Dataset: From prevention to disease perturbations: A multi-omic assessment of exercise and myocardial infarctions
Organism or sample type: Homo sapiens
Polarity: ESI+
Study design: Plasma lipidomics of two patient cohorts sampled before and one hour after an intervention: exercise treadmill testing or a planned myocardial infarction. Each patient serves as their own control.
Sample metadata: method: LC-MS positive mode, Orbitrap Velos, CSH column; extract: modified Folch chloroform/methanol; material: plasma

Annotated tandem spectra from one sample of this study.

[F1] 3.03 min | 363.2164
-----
> [97.0645 19] C6H9O+
> [121.0648 92] C8H9O+
> [123.0804 15] C8H11O+
> [149.0226 12]
> [163.1125 12] C11H15O+
> [187.1119 14] C13H15O+
> [225.1268 11]
> [239.1434 13]
> [241.1586 12] C17H21O+
> [267.1743 55] C19H23O+
> [269.1909 32] C19H25O+
> [279.1740 12] C20H23O+
> [281.1897 25] C20H25O+
> [291.1752 17] C21H23O+
> [297.1847 31] C20H25O2+
> [309.1852 80] C21H25O2+
> [327.1960 100] C21H27O3+
> [345.2057 56] C21H29O4+
-----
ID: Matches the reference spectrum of Hydrocortisone. Formula C21H30O5, ion [M+H]+, structure C1CC(O)(C(=O)CO)C2(C)CC(O)C3C(CCC4=CC(=O)CCC43C)C12.

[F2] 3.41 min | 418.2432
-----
> [101.0596 6] C5H9O2+
> [111.0440 22] C6H7O2+
> [129.0547 30] C6H9O3+
> [147.0653 4] C6H11O4+
> [183.1017 24] C10H15O3+
> [201.1123 100] C10H17O4+
> [255.1594 8] C14H23O4+
> [311.1493 5]
> [329.1597 10]
> [401.2174 25] C20H33O8+
-----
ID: C20H32O8, [M+NH4]+: (AA-BD)2 cylic or an isomer (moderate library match). O=C1CCCCC(=O)OCCCCOC(=O)CCCCC(=O)OCCCCO1

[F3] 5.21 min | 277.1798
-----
> [149.0235 2] C8H5O3+
> [159.1165 2] C12H15+
> [161.0597 2] C10H9O2+
> [161.0960 1] C11H13O+
> [163.0753 5] C10H11O2+
> [165.0539 2] C9H9O3+
> [172.1232 2]
> [175.1117 2] C12H15O+
> [183.1171 2] C14H15+
> [201.1273 2] C14H17O+
> [203.1072 4] C13H15O2+
> [217.1581 1] C15H21O+
> [219.1380 9] C14H19O2+
> [221.1173 25] C13H17O3+
> [235.1693 11] C15H23O2+
> [259.1687 3] C17H23O2+
> [259.2049 1]
> [277.1797 100] precursor
-----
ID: Composition C17H25O3+; not identified further. Confidence 0.98.

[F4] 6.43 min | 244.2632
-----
> [197.8194 5]
> [201.9842 7]
> [202.8023 3]
> [209.2375 13]
> [215.2703 6]
> [226.2533 100] C15H32N+
> [227.2056 25]
-----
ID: Composition C15H34NO+; not identified further. Confidence 0.93.

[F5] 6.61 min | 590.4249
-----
> [104.1068 28]
> [121.0646 29] C8H9O+
> [131.0703 4] C6H11O3+
> [133.0859 100]
> [135.0804 4] C9H11O+
> [146.9816 6]
> [147.0804 16] C10H11O+
> [149.0961 8] C10H13O+
> [163.1118 5] C11H15O+
> [165.0910 37] C10H13O2+
> [177.1121 21]
> [191.1065 5] C12H15O2+
> [209.1172 14] C12H17O3+
> [247.2056 60] C17H27O+
> [273.2213 7] C19H29O+
> [291.2319 87] C19H31O2+
> [447.2590 5] C22H39O9+
> [531.2477 60]
-----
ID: Composition C31H60NO9+; not identified further. Class: Phenol ethers. Confidence 0.98.

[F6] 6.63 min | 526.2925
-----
> [91.0540 8] C7H7+
> [93.0697 8] C7H9+
> [95.0853 6] C7H11+
> [105.0697 8] C8H9+
> [107.0855 6] C8H11+
> [119.0856 11] C9H11+
> [121.1011 6] C9H13+
> [124.9998 26] C2H6O4P+
> [131.0856 9] C10H11+
> [133.1013 9] C10H13+
> [145.1013 7] C11H13+
> [159.1169 6] C12H15+
> [163.0156 14] C5H8O4P+
> [181.0262 65] C5H10O5P+
> [235.0368 6] C8H12O6P+
> [354.2796 17] C24H36NO+
> [385.2742 100] C25H37O3+
> [467.2556 18] C25H40O6P+
-----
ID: Composition C27H45NO7P+; not identified further. Class: Glycerophospholipids. Confidence 1.00.

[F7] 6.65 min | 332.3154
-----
> [122.0303 4]
> [270.2793 100] C17H36NO+
> [314.3523 14]
-----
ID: Composition C19H42NO3+; not identified further. Confidence 0.97.

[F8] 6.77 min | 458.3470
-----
> [121.0647 59] C8H9O+
> [133.0860 82]
> [147.0806 11] C10H11O+
> [165.0911 78] C10H13O2+
> [177.1122 15]
> [209.1173 36] C12H17O3+
> [227.1279 10] C12H19O4+
> [247.2058 32] C17H27O+
> [271.1539 9] C14H23O5+
> [291.2321 46]
> [315.1802 100] C16H27O6+
> [441.3216 9] C25H45O6+
-----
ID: Ion C25H48NO6+, likely [M+NH4]+ of C25H44O6; structure open. Class: Benzene and substituted derivatives. Confidence 1.00.
Candidates for C25H44O6 [M+NH4]+, with the chance of each: CCCCCCC(C)(C)c1ccc(OCCOCCOCCOCCOCCO)cc1 0.43; CCCCCCCCCc1ccc(OCCOCCOCCOCCOCCO)cc1 0.11; CCCCCC(C)(CC)c1ccc(OCCOCCOCCOCCOCCO)cc1 0.04; CCC(C)CCC(CC)c1ccc(OCCOCCOCCOCCOCCO)cc1 0.04; none of these 0.38

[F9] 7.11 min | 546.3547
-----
> [104.1068 46] C5H14NO+
> [184.0734 100] C5H15NO4P+
> [258.1104 3]
> [528.3453 11] C28H51NO6P+
> [546.3561 23] precursor
-----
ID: Fragments are those of a lysophosphatidylcholine. Mass fits LPC 20:3, C28H52NO7P, as [M+H]+.

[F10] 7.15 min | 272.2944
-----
> [244.2635 26] C15H34NO+
> [254.2480 11]
> [272.2946 100] precursor
-----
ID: Composition C17H38NO+; not identified further. Confidence 0.96.

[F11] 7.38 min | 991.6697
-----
> [104.1070 51] C5H14NO+
> [184.0737 82] C5H15NO4P+
> [185.0771 4]
> [478.3305 17]
> [479.3333 4]
> [496.3408 100]
> [497.3437 23]
-----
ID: Composition C48H101N2O14P2+; not identified further. Class: Glycerophospholipids. Confidence 0.98.

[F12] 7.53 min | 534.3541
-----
> [104.1069 28] C5H14NO+
> [139.0157 4]
> [198.0892 100] C6H17NO4P+
> [337.2743 9] C21H37O3+
> [475.2220 3]
> [534.3558 43] precursor
-----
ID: Composition C27H53NO7P+; not identified further. Class: Glycerophospholipids. Confidence 0.99.
Candidates for C27H53NO7P [M]+, with the chance of each: CCCCCC=CCC=CCCCCCCCC(=O)OCC(O)COP(=O)(OC)OCC[N+](C)(C)C (in silico) 0.13; none of these 0.87

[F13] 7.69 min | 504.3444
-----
> [125.0001 2] C2H6O4P+
> [163.0158 4] C5H8O4P+
> [166.0632 1]
> [181.0265 2] C5H10O5P+
> [184.0738 1] C5H15NO4P+
> [265.2531 1] C18H33O+
> [309.2792 1]
> [445.2723 16] C23H42O6P+
> [446.2762 3]
> [504.3455 100] precursor
-----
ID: Composition C26H51NO6P+; not identified further. Class: Glycerophospholipids. Confidence 0.98.

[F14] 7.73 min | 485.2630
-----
> [146.9818 21] C2H5NaO4P+
> [339.2892 15] C21H39O3+
> [361.2711 1] C21H38NaO3+
> [441.2377 3]
> [485.2638 100] precursor
-----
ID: Ion C23H43NaO7P+, likely [M+Na]+ of C23H43O7P; structure open. Class: Glycerophospholipids. Confidence 0.95.
Candidates for C23H43O7P [M+Na]+, with the chance of each: CCCCCCCCC=CCCCCCCCC(=O)OCC(O)COP1(=O)OCCO1 (in silico) 0.17; C=COP(=O)(O)OCC(O)COC(=O)CCCCCCCC=CCCCCCCCC (in silico) 0.03; none of these 0.80

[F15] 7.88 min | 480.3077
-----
> [104.1068 14] C5H14NO+
> [155.0106 4] C3H8O5P+
> [181.0262 4] C5H10O5P+
> [184.0735 5] C5H15NO4P+
> [240.0996 7] C8H19NO5P+
> [265.2526 3]
> [308.2948 8] C20H38NO+
> [339.2893 100] C21H39O3+
-----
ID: Composition C23H47NO7P+; not identified further. Class: Glycerophospholipids. Confidence 1.00.

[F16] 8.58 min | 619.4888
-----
> [337.2357 3]
> [338.2391 2]
> [339.2508 26] C18H36NaO4+
> [601.4821 1]
> [619.4885 100] precursor
-----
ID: Composition C36H68NaO6+; not identified further. Confidence 0.91.

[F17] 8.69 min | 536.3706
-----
> [104.1068 23] C5H14NO+
> [139.0155 3]
> [184.0734 7] C5H15NO4P+
> [198.0890 100] C6H17NO4P+
> [339.2892 11] C21H39O3+
> [536.3706 46] precursor
-----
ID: Composition C27H55NO7P+; not identified further. Class: Glycerophospholipids. Confidence 0.99.
Candidates for C27H55NO7P [M]+, with the chance of each: CCCCCCCCC=CCCCCCCCC(=O)OCC(O)COP(=O)(OC)OCC[N+](C)(C)C 0.47; CCCCCCCCC=CCCCCCCCC(=O)OC(CO)COP(=O)(OC)OCC[N+](C)(C)C (in silico) 0.05; none of these 0.48

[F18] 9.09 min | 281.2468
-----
> [95.0852 92] C7H11+
> [97.1009 61] C7H13+
> [107.0854 26] C8H11+
> [109.1011 80] C8H13+
> [111.1167 35] C8H15+
> [121.1011 29] C9H13+
> [123.1168 50] C9H15+
> [133.1012 38] C10H13+
> [135.1167 24] C10H15+
> [137.1326 37] C10H17+
> [147.1170 33] C11H15+
> [151.1117 26] C10H15O+
> [155.1431 52] C10H19O+
> [161.1326 32]
> [175.1481 22]
> [245.2265 72] C18H29+
> [263.2371 64] C18H31O+
> [281.2474 100] precursor
-----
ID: Composition C18H33O2+; not identified further. Confidence 1.00.

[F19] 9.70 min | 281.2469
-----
> [95.0853 33] C7H11+
> [97.1009 27] C7H13+
> [109.1011 34] C8H13+
> [111.1167 16] C8H15+
> [121.1009 11] C9H13+
> [123.1167 20] C9H15+
> [133.1011 15] C10H13+
> [135.1169 11] C10H15+
> [137.1326 16] C10H17+
> [147.1169 12] C11H15+
> [151.1116 11] C10H15O+
> [155.1431 38] C10H19O+
> [161.1327 11]
> [165.1272 12] C11H17O+
> [235.2422 12] C17H31+
> [245.2265 43] C18H29+
> [263.2370 39] C18H31O+
> [281.2474 100] precursor
-----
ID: Composition C18H33O2+; not identified further. Confidence 1.00.

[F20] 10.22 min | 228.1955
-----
> [95.0853 49] C7H11+
> [97.1010 17] C7H13+
> [109.1011 49] C8H13+
> [111.0803 8] C7H11O+
> [119.0856 12] C9H11+
> [123.1169 8] C9H15+
> [133.1013 16] C10H13+
> [135.1170 8] C10H15+
> [137.0962 9]
> [147.1171 10] C11H15+
> [149.1325 8] C11H17+
> [151.1118 6] C10H15O+
> [151.1482 15] C11H19+
> [175.1482 100] C13H19+
> [193.1588 62] C13H21O+
> [210.1855 61] C13H24NO+
> [211.1695 29] C13H23O2+
> [228.1959 56] precursor
-----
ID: Composition C13H26NO2+; not identified further. Class: Fatty Acyls. Confidence 1.00.
